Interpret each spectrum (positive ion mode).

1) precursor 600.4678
89.0597 999 C4H9O2+
133.0860 583 C6H13O3+
57.0704 460 C4H9+
71.0858 405 C5H11+
85.1012 386 C6H13+
177.1120 153 C8H17O4+
341.3065 143
97.1013 81 C7H13+
83.0858 80 C6H11+
117.0910 76 C6H13O2+
73.0649 75 C4H9O+
128.0713 67
474.0739 63
111.1175 57 C8H15+
ID: Ion formula C30H66NO10+; adduct and structure open. tR 399 s.

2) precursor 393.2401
155.0103 999 C3H8O5P+
98.9842 258 H4O4P+
57.0704 239 C4H9+
95.0856 234 C7H11+
71.0858 229 C5H11+
81.0700 174 C6H9+
109.1011 154 C8H13+
83.0856 122 C6H11+
85.1012 118 C6H13+
69.0702 76 C5H9+
123.1164 73 C9H15+
67.0546 51 C5H7+
97.1011 42 C7H13+
147.1164 40
137.1314 40
135.1163 40
343.0572 37
349.1789 35
138.0863 32
358.7078 31
135.9547 31
214.7617 30
139.1486 28
83.9403 27
70.0080 27
63.9939 23
ID: Ion formula C19H38O6P+; adduct and structure open. Class: Glycerophospholipids. tR 401 s.
Candidates for C19H37O6P [M+H]+, with the chance of each: 0.30 CPA(16:0/0:0), CCCCCCCCCCCCCCCC(=O)OCC1COP(=O)(O)O1; 0.70 something else

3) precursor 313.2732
313.2732 999 C19H37O3+ precursor
57.0703 647 C4H9+
71.0858 415 C5H11+
85.1012 274 C6H13+
83.0855 245 C6H11+
95.0854 231 C7H11+
81.0699 151 C6H9+
57.0339 149 C3H5O+
109.1011 121 C8H13+
67.0546 116 C5H7+
69.0702 109 C5H9+
97.1012 94 C7H13+
55.0546 82 C4H7+
257.2476 77 C16H33O2+ loss of C3H4O
123.1163 66 C9H15+
89.0597 43
263.8202 41
203.2147 41
103.0752 37 C5H11O2+
ID: Ion formula C19H37O3+; adduct and structure open. Class: Glycerolipids. tR 402 s.

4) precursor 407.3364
89.0597 999
57.0703 733 C4H9+
71.0858 665 C5H11+
133.0861 642
85.1011 436 C6H13+
239.1489 198 C10H23O6+
155.0101 116
183.0415 78
99.1169 77 C7H15+
151.0968 73 C6H15O4+
97.1009 60 C7H13+
69.0701 57 C5H9+
125.8591 51
ID: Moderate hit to Laureth-5, CCCCCCCCCCCCOCCOCCOCCOCCOCCO; C22H46O6 as [M+H]+. The formula is firmer than the structure. Chain, branch and double-bond positions are not determined. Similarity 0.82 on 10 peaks. tR 403 s.

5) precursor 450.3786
73.0650 999 C4H9O+
145.1226 197 C8H17O2+
55.0548 115 C4H7+
71.0857 94 C5H11+
89.0597 92
57.0702 87 C4H9+
133.0856 54
362.4173 42
85.1018 39
55.9214 32
ID: Tentative composition C24H52NO6+. This ion alone may not settle the call. tR 407 s.

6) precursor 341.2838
323.2730 999 C24H35+ loss of H2O
213.1632 188 C16H21+
95.0854 149 C7H11+
135.1165 138 C10H15+
159.1169 138 C12H15+
81.0699 134 C6H9+
227.1794 132 C17H23+
109.1010 129 C8H13+
121.1011 125 C9H13+
187.1480 116 C14H19+
85.0648 104 C5H9O+
161.1326 96 C12H17+
241.1949 90 C18H25+
107.0854 86 C8H11+
149.1324 85 C11H17+
147.1165 84 C11H15+
173.1324 84 C13H17+
133.1008 83 C10H13+
145.1007 83 C11H13+
229.1944 78 C17H25+
175.1479 72 C13H19+
199.1481 71 C15H19+
201.1632 70 C15H21+
189.1640 65 C14H21+
93.0699 65 C7H9+
163.1481 64 C12H19+
267.2106 58 C20H27+ loss of C4H10O
105.0700 57 C8H9+
ID: Level 2: Lithocholic acid | C24H40O3 | [M+H-2H2O]+ | CC(CCC(=O)O)C1CCC2C3CCC4CC(O)CCC4(C)C3CCC12C. Class: Lipids and lipid-like molecules / Steroids and steroid derivatives. tR 408 s.

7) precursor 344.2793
76.0395 999 C2H6NO2+
326.2693 155 C19H36NO3+ loss of H2O
97.1011 108 C7H13+
69.0702 98 C5H9+
83.0855 97 C6H11+
233.2264 90 C17H29+
121.1010 85 C9H13+
81.0700 78 C6H9+
95.0855 73 C7H11+
135.1167 70 C10H15+
111.1166 67 C8H15+
57.0703 65 C4H9+
107.0856 62 C8H11+
109.1012 56 C8H13+
251.2373 47 C17H31O+ loss of C2H7NO3
93.0698 40 C7H9+
149.1323 39
67.0546 38
280.2650 31
123.1166 29
71.0856 28
97.0645 25
137.1323 24
55.0547 23
163.1476 22
177.1633 21
85.1009 20
111.0804 18
ID: Ion formula C19H38NO4+; adduct and structure open. Class: Carboxylic acids and derivatives. tR 410 s.

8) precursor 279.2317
81.0700 999 C6H9+
95.0855 984 C7H11+
109.1011 737 C8H13+
67.0545 728 C5H7+
279.2316 694 C18H31O2+ precursor
123.1167 273 C9H15+
121.1012 213 C9H13+
93.0697 179 C7H9+
83.0856 172 C6H11+
107.0852 165 C8H11+
169.1222 163 C10H17O2+
71.0857 162 C5H11+
69.0701 162 C5H9+
57.0702 160 C4H9+
135.1168 137 C10H15+
147.1167 133 C11H15+
261.2207 128 C18H29O+ loss of H2O
137.1326 127 C10H17+
55.0547 125 C4H7+
99.0803 117 C6H11O+
79.0544 99 C6H7+
97.1013 96 C7H13+
149.1324 92 C11H17+
119.0852 88 C9H11+
145.1009 87 C11H13+
159.1165 82
163.1479 79 C12H19+
131.0855 70 C10H11+
ID: Ion formula C18H31O2+; adduct and structure open. Class: Fatty Acyls. tR 410 s.

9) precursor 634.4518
89.0597 999 C4H9O2+
133.0858 589 C6H13O3+
71.0858 332 C5H11+
291.2318 200 C19H31O2+
177.1117 196 C8H17O4+
87.0440 167 C4H7O2+
247.2060 163 C17H27O+
121.0647 160 C8H9O+
85.1011 153 C6H13+
57.0703 139 C4H9+
165.0907 111 C10H13O2+
131.0701 93 C6H11O3+
342.0403 85
391.6880 84
598.6151 78
373.7341 78
213.8125 76
340.3385 76
443.2129 74
317.2446 73
219.1011 71
422.4551 69
50.9962 67
161.1327 65
ID: Tentative: Nonoxynol-9 (C33H60O10, [M+NH4]+), CCCCCCCCCc1ccc(OCCOCCOCCOCCOCCOCCOCCOCCOCCO)cc1, or a close isomer. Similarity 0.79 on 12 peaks. tR 413 s.

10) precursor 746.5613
89.0597 999 C4H9O2+
133.0858 528 C6H13O3+
57.0704 395 C4H9+
71.0858 374 C5H11+
85.1012 295 C6H13+
177.1123 150 C8H17O4+
87.0440 112 C4H7O2+
117.0908 70 C6H13O2+
73.0651 62 C4H9O+
69.0701 55 C5H9+
99.1166 42 C7H15+
111.1170 39
131.0699 37
97.1012 36
83.0857 33
107.0704 29
127.1475 26
575.0026 21
221.1387 21
315.2891 21
273.1742 21
434.9913 20
128.1518 19
73.0290 19
ID: Likely formula C37H76O13 ([M+NH4]+, ion C37H80NO13+). Class: Organooxygen compounds. tR 414 s.
Candidates for C37H76O13 [M+NH4]+, with the chance of each: 0.30 CCCCCCCCCCCCCOCCOCCOCCOCCOCCOCCOCCOCCOCCOCCOCCOCCO; 0.06 CC(C)CCCCCCCCCCOCCOCCOCCOCCOCCOCCOCCOCCOCCOCCOCCOCCO; 0.64 something else

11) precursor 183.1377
183.1378 999 C11H19O2+ precursor
71.0130 617 C3H3O2+
113.0596 248 C6H9O2+ loss of C5H10
57.0703 156 C4H9+
81.0700 149 C6H9+
99.0440 147 C5H7O2+ loss of C6H12
95.0855 115 C7H11+ loss of C4H8O2
127.0753 112 C7H11O2+ loss of C4H8
55.0547 106 C4H7+
68.9974 100 C3HO2+
69.0701 75 C5H9+
67.0546 75 C5H7+
98.9839 61
81.0336 44 C5H5O+
97.1011 39 C7H13+ loss of C4H6O2
71.0857 38 C5H11+
155.0104 38
93.0699 36 C7H9+ loss of C4H10O2
71.0493 34 C4H7O+
83.0491 34 C5H7O+
113.9635 32
118.9673 32
57.0339 26 C3H5O+
95.0491 26 C6H7O+ loss of C5H12O
97.0648 24
79.0544 21
83.0858 20
109.0648 19
ID: Likely formula C11H18O2 ([M+H]+, ion C11H19O2+). tR 415 s.
Candidates for C11H18O2 [M+H]+, with the chance of each: 0.18 2-hexyl-2,3-dihydropyran-4-one, CCCCCCC1CC(=O)C=CO1; 0.04 4-hexyl-3-hydroxycyclopent-2-en-1-one, CCCCCCC1CC(=O)C=C1O; 0.04 3-methyl-2-pentyl-2,3-dihydropyran-4-one, CCCCCC1OC=CC(=O)C1C; 0.04 2-methyl-2-pentyl-3H-pyran-4-one, CCCCCC1(C)CC(=O)C=CO1; 0.70 something else

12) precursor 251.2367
251.2368 999 C17H31O+ precursor
95.0855 856 C7H11+
169.1586 741 C11H21O+ loss of C6H10
81.0700 565 C6H9+
69.0702 394 C5H9+
109.1011 360 C8H13+
67.0545 266 C5H7+
57.0340 239 C3H5O+
153.1272 234 C10H17O+ loss of C7H14
83.0856 231 C6H11+
57.0703 226 C4H9+
121.1009 196 C9H13+
97.1010 166 C7H13+
55.0547 159 C4H7+
71.0857 149 C5H11+
135.1165 145 C10H15+
55.0183 138 C3H3O+
107.0852 112 C8H11+
93.0701 102 C7H9+
141.1270 91 C9H17O+
233.2263 89 C17H29+ loss of H2O
151.1480 67 C11H19+
79.0543 63 C6H7+
83.0494 54 C5H7O+
123.1168 46 C9H15+
97.0646 46 C6H9O+
149.1324 45 C11H17+
85.0649 41 C5H9O+
ID: Ion formula C17H31O+; adduct and structure open. tR 415 s.

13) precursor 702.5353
89.0597 999 C4H9O2+
133.0858 580 C6H13O3+
57.0703 392 C4H9+
71.0858 392 C5H11+
85.1012 281 C6H13+
177.1119 191 C8H17O4+
87.0441 94 C4H7O2+
73.0651 69 C4H9O+
117.0906 62 C6H13O2+
69.0702 52 C5H9+
99.1168 47 C7H15+
113.1322 40 C8H17+
83.0854 36
111.1166 35
97.1011 34
131.0702 32
221.1382 23
107.0702 23
125.1320 20
127.1479 18
55.0545 16
161.1162 14
175.0965 14
135.1017 14
130.0865 14
315.2881 13
468.3397 12
419.4725 12
ID: Likely formula C35H72O12 ([M+NH4]+, ion C35H76NO12+). Class: Organooxygen compounds. tR 416 s.
Candidates for C35H72O12 [M+NH4]+, with the chance of each: 0.30 CCCCCCCCCCCCCOCCOCCOCCOCCOCCOCCOCCOCCOCCOCCOCCO; 0.08 CC(C)CCCCCCCCCCOCCOCCOCCOCCOCCOCCOCCOCCOCCOCCOCCO; 0.62 something else

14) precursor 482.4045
89.0597 999
133.0858 579
71.0857 570 C5H11+
57.0703 524 C4H9+
85.1012 390 C6H13+
283.1743 207 C12H27O7+
177.1118 193
465.3803 185
99.1167 72 C7H15+
69.0701 68 C5H9+
346.2402 47
155.0103 46
113.1322 43 C8H17+
83.0855 42 C6H11+
315.2900 37
73.0651 31
97.1010 27
325.3596 25
173.0206 25
239.1489 24
474.3571 24
111.1170 22
127.1478 22
343.1683 21
87.0442 21
125.1326 21
389.9289 20
130.0498 19
ID: Likely formula C25H52O7 ([M+NH4]+, ion C25H56NO7+). tR 419 s.
Candidates for C25H52O7 [M+NH4]+, with the chance of each: 0.30 CCCCCCCCCCCCCOCCOCCOCCOCCOCCOCCO; 0.11 CC(C)CCCCCCCCCCOCCOCCOCCOCCOCCOCCO; 0.59 something else

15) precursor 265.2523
265.2523 999 C18H33O+ precursor
69.0701 669 C5H9+
95.0854 599 C7H11+
83.0856 576 C6H11+
247.2418 532 C18H31+ loss of H2O
81.0700 523 C6H9+
97.1011 498 C7H13+
109.1011 397 C8H13+
135.1166 368 C10H15+
121.1010 326 C9H13+
55.0547 276 C4H7+
149.1324 275 C11H17+
67.0545 255 C5H7+
57.0703 252 C4H9+
111.1168 215 C8H15+
107.0854 211 C8H11+
93.0698 205 C7H9+
123.1167 173 C9H15+
163.1479 172 C12H19+
71.0858 161 C5H11+
177.1636 123 C13H21+ loss of C5H12O
97.0648 101 C6H9O+
137.1324 85 C10H17+
85.1012 84 C6H13+
79.0543 83 C6H7+
191.1793 76 C14H23+ loss of C4H10O
165.1637 72 C12H21+
151.1481 70 C11H19+
ID: Ion formula C18H33O+; adduct and structure open. Class: Fatty Acyls. tR 419 s.

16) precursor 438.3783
89.0597 999
133.0859 679
57.0704 675 C4H9+
71.0858 656 C5H11+
85.1013 502 C6H13+
239.1488 444 C10H23O6+
421.3529 322 C23H49O6+ loss of NH3
177.1118 145
99.1169 93 C7H15+
69.0702 71 C5H9+
195.1229 51 C8H19O5+
151.0969 39
113.1321 38
83.0857 35
111.1169 35
125.1327 30
285.2907 27
97.1014 26
87.0444 25
85.0602 22
ID: Likely formula C23H48O6 ([M+NH4]+, ion C23H52NO6+). tR 421 s.
Candidates for C23H48O6 [M+NH4]+, with the chance of each: 0.30 2-[2-[2-[2-(2-tridecoxyethoxy)ethoxy]ethoxy]ethoxy]ethanol, CCCCCCCCCCCCCOCCOCCOCCOCCOCCO; 0.70 something else

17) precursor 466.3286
294.3154 999 C20H40N+
312.3260 433 C20H42NO+
466.3299 183 C23H49NO6P+ precursor
448.3183 155 C23H47NO5P+ loss of H2O
84.0809 111 C5H10N+
89.0597 82
57.0704 62 C4H9+
155.0104 56 C3H8O5P+
392.2908 54
71.0859 49 C5H11+
69.0703 42 C5H9+
85.1013 36
133.0858 34
83.0858 27
90.0628 24
58.0656 23
97.1009 23
98.9842 21
357.2776 19
56.0499 19
81.0700 19
55.0547 16
95.0856 15
70.0655 14
62.0602 12
98.0965 12
86.1044 11
295.3212 11
ID: Likely formula C23H48NO6P ([M+H]+, ion C23H49NO6P+). Class: Glycerophospholipids. tR 422 s.

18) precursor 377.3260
89.0597 999
71.0858 983 C5H11+
57.0704 909 C4H9+
85.1013 552 C6H13+
133.0859 416
195.1227 384 C8H19O5+
377.3252 91 C21H45O5+ precursor
107.0703 87 C4H11O3+
177.1125 81
151.0965 71 C6H15O4+
69.0702 64 C5H9+
99.1169 40 C7H15+
113.1324 36
97.1012 23
55.0544 19
127.1479 19
250.1076 17
160.1540 17
162.9164 15
ID: Ion formula C21H45O5+; adduct and structure open. Class: Organooxygen compounds. tR 422 s.

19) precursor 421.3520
89.0597 999
57.0704 628 C4H9+
71.0858 606 C5H11+
133.0859 519
85.1013 446 C6H13+
239.1490 167 C10H23O6+
177.1118 84
99.1168 53 C7H15+
113.1325 47 C8H17+
69.0702 46 C5H9+
183.0416 41
195.1221 41 C8H19O5+
155.0107 38
421.3511 37 C23H49O6+ precursor
97.1011 36
111.1169 36
107.0702 33
83.0857 31
151.0966 29
125.1328 29
127.1480 27
87.0441 20
162.0390 14
321.0758 13
73.0651 12
ID: Likely formula C23H48O6 ([M+H]+, ion C23H49O6+). Class: Organooxygen compounds. tR 423 s.
Candidates for C23H48O6 [M+H]+, with the chance of each: 0.48 2-[2-[2-[2-(2-tridecoxyethoxy)ethoxy]ethoxy]ethoxy]ethanol, CCCCCCCCCCCCCOCCOCCOCCOCCOCCO; 0.52 something else

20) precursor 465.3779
89.0598 999
57.0704 624 C4H9+
71.0858 545 C5H11+
133.0859 488
85.1013 335 C6H13+
294.3153 155
177.1120 127
283.1760 57 C12H27O7+
312.3259 56
69.0702 55 C5H9+
87.0444 44 C4H7O2+
113.1324 41 C8H17+
99.1168 40 C7H15+
111.1165 31
155.0104 30
195.1230 30
73.0651 28
83.0855 26
97.1012 23
417.8756 23
346.2997 19
130.0862 18
299.2730 16
50.0514 13
ID: Likely formula C25H52O7 ([M+H]+, ion C25H53O7+). Class: Organooxygen compounds. tR 423 s.
Candidates for C25H52O7 [M+H]+, with the chance of each: 0.30 CCCCCCCCCCCCCOCCOCCOCCOCCOCCOCCO; 0.12 CC(C)CCCCCCCCCCOCCOCCOCCOCCOCCOCCO; 0.58 something else

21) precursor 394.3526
89.0598 999
71.0858 891 C5H11+
57.0703 841 C4H9+
195.1226 658 C8H19O5+
85.1013 555 C6H13+
377.3268 519 C21H45O5+ loss of NH3
133.0858 513
155.0106 125
183.0419 105
107.0703 104 C4H11O3+
98.9843 94
83.0857 88 C6H11+
177.1125 75
378.3397 65
151.0961 62 C6H15O4+
69.0703 57 C5H9+
65.9252 52
65.9027 47
59.8986 45
ID: Likely formula C21H44O5 ([M+NH4]+, ion C21H48NO5+). tR 423 s.
Candidates for C21H44O5 [M+NH4]+, with the chance of each: 0.30 2-[2-[2-(2-tridecoxyethoxy)ethoxy]ethoxy]ethanol, CCCCCCCCCCCCCOCCOCCOCCOCCO; 0.05 2-[2-[2-[2-(11-methyldodecoxy)ethoxy]ethoxy]ethoxy]ethanol, CC(C)CCCCCCCCCCOCCOCCOCCOCCO; 0.65 something else

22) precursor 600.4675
89.0597 999 C4H9O2+
133.0858 385 C6H13O3+
71.0858 227 C5H11+
57.0703 215 C4H9+
177.1121 157 C8H17O4+
85.1011 150 C6H13+
87.0440 62
73.0651 59 C4H9O+
117.0908 55 C6H13O2+
257.2469 41 C16H33O2+
97.1009 34
301.2719 27
69.0701 26
99.1170 26
83.0856 25
413.8428 24
221.1397 23
403.8945 22
131.0699 21
ID: [M+NH4]+ of Polidocanol (C30H62O10); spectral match. CCCCCCCCCCCCOCCOCCOCCOCCOCCOCCOCCOCCOCCO Chain, branch and double-bond positions are not determined. Compound class: Organooxygen compounds. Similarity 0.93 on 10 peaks. tR 424 s.

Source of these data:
Source given for the study: environmental samples
MS platform: Q Exactive
Preparation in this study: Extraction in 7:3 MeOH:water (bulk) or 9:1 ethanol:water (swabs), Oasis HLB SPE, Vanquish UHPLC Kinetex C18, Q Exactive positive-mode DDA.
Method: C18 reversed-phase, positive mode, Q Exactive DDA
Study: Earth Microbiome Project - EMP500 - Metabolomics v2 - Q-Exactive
